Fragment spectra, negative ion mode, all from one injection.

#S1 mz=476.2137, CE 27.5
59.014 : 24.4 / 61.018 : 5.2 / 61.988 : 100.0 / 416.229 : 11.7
Tentative composition C21H34NO11-.
Peak assignments: 59.014 C2H3O2-

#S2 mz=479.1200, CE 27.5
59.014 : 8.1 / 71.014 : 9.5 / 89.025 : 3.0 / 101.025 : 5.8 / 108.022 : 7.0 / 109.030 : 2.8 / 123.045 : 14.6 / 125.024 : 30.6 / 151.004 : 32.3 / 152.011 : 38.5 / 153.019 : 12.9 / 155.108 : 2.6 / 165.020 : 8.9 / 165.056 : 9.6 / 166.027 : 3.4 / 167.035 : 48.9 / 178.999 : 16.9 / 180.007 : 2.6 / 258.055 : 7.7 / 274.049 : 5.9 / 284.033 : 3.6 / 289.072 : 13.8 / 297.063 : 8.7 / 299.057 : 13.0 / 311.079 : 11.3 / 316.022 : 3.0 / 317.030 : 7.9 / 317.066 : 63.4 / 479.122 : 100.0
C22H23O12-; most likely C22H24O12 as [M-H]-. No structure assigned. Class: Flavonoids.
Peak assignments: 479.122 C22H23O12- (precursor); 317.066 C16H13O7- (loss of C6H10O5); 317.030 C15H9O8- (loss of C7H14O4); 299.057 C16H11O6- (loss of C6H12O6); 289.072 C15H13O6- (loss of C7H10O6); 167.035 C8H7O4-; 165.056 C9H9O3-; 165.020 C8H5O4-; 155.108 C9H15O2-; 153.019 C7H5O4-; 152.011 C7H4O4-•; 125.024 C6H5O3-; 123.045 C7H7O2-; 109.030 C6H5O2-; 108.022 C6H4O2-•; 101.025 C4H5O3-; 89.025 C3H5O3-; 71.014 C3H3O2-; 59.014 C2H3O2-

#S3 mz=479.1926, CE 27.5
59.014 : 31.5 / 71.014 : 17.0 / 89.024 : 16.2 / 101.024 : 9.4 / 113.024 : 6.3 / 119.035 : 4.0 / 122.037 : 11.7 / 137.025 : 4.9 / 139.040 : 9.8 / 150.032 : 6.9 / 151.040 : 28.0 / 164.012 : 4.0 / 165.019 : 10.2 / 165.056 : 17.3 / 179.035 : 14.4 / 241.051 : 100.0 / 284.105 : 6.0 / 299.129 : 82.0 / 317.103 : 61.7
C24H31O10-; most likely C24H32O10 as [M-H]-. No structure assigned.
Peak assignments: 317.103 C17H17O6- (loss of C7H14O4); 299.129 C18H19O4- (loss of C6H12O6); 241.051 C14H9O4-; 179.035 C9H7O4-; 165.056 C9H9O3-; 165.019 C8H5O4-; 151.040 C8H7O3-; 139.040 C7H7O3-; 137.025 C7H5O3-; 122.037 C7H6O2-•; 119.035 C4H7O4-; 113.024 C5H5O3-; 101.024 C4H5O3-; 89.024 C3H5O3-; 71.014 C3H3O2-; 59.014 C2H3O2-

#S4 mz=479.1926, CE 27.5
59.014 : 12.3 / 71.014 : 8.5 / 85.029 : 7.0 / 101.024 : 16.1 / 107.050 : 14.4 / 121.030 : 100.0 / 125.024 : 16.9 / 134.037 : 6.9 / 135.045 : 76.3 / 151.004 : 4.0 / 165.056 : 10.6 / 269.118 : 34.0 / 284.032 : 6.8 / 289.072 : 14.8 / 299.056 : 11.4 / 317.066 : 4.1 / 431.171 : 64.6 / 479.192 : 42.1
C24H31O10-; most likely C24H32O10 as [M-H]-. No structure assigned.
Peak assignments: 479.192 C24H31O10- (precursor); 431.171 C23H27O8- (loss of CH4O2); 317.066 C16H13O7- (loss of C8H18O3); 289.072 C15H13O6- (loss of C9H18O4); 269.118 C17H17O3-; 165.056 C9H9O3-; 135.045 C8H7O2-; 125.024 C6H5O3-; 121.030 C7H5O2-; 107.050 C7H7O-; 101.024 C4H5O3-; 85.029 C4H5O2-; 71.014 C3H3O2-; 59.014 C2H3O2-

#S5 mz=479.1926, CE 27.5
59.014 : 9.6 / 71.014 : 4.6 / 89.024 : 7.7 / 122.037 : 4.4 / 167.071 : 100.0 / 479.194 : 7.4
C24H31O10-; most likely C24H32O10 as [M-H]-. No structure assigned.
Peak assignments: 479.194 C24H31O10- (precursor); 167.071 C9H11O3-; 89.024 C3H5O3-; 71.014 C3H3O2-; 59.014 C2H3O2-

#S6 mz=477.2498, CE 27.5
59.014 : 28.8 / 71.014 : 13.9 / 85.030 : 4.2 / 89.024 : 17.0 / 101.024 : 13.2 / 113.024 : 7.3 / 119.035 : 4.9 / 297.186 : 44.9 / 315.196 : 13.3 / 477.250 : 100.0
C26H37O8-; most likely C26H38O8 as [M-H]-. No structure assigned. Class: Prenol lipids.
Peak assignments: 477.250 C26H37O8- (precursor); 315.196 C20H27O3- (loss of C6H10O5); 297.186 C20H25O2- (loss of C6H12O6); 119.035 C4H7O4-; 113.024 C5H5O3-; 101.024 C4H5O3-; 89.024 C3H5O3-; 85.030 C4H5O2-; 71.014 C3H3O2-; 59.014 C2H3O2-
Candidates for C26H38O8 [M-H]-, with the chance of each: CC(C)(OC1OC(CO)C(O)C(O)C1O)c1ccc2c(c1)CCC1C(C)(C(=O)O)CCCC21C (in silico): 0.11; CC1=C2CC(OC3OC(CO)C(O)C(O)C3O)C(C)(C)C2C(=O)CC23CC(CC=C12)C(C)(O)C3: 0.03; not listed: 0.86

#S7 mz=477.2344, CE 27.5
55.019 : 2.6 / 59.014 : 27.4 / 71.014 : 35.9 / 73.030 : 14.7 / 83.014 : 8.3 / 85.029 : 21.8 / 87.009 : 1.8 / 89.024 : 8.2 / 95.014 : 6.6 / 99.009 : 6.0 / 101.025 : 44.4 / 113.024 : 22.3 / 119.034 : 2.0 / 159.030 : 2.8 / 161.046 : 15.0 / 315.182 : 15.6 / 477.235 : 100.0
The ion is C22H37O11-. Class: Prenol lipids.
Peak assignments: 477.235 C22H37O11- (precursor); 315.182 C16H27O6- (loss of C6H10O5); 161.046 C6H9O5-; 159.030 C6H7O5-; 119.034 C4H7O4-; 113.024 C5H5O3-; 101.025 C4H5O3-; 99.009 C4H3O3-; 95.014 C5H3O2-; 89.024 C3H5O3-; 87.009 C3H3O3-; 85.029 C4H5O2-; 83.014 C4H3O2-; 73.030 C3H5O2-; 71.014 C3H3O2-; 59.014 C2H3O2-; 55.019 C3H3O-

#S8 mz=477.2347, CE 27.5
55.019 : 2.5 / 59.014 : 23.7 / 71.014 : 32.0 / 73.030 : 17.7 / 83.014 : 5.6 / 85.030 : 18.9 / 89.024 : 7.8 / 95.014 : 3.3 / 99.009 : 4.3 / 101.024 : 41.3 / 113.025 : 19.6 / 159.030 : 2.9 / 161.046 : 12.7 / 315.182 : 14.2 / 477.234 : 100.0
The ion is C22H37O11-. Class: Prenol lipids.
Peak assignments: 477.234 C22H37O11- (precursor); 315.182 C16H27O6- (loss of C6H10O5); 161.046 C6H9O5-; 159.030 C6H7O5-; 113.025 C5H5O3-; 101.024 C4H5O3-; 99.009 C4H3O3-; 95.014 C5H3O2-; 89.024 C3H5O3-; 85.030 C4H5O2-; 83.014 C4H3O2-; 73.030 C3H5O2-; 71.014 C3H3O2-; 59.014 C2H3O2-; 55.019 C3H3O-

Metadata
Source given for the study: Taxus wallichiana var. chinensis
Mass spectrometer: Q Exactive
Data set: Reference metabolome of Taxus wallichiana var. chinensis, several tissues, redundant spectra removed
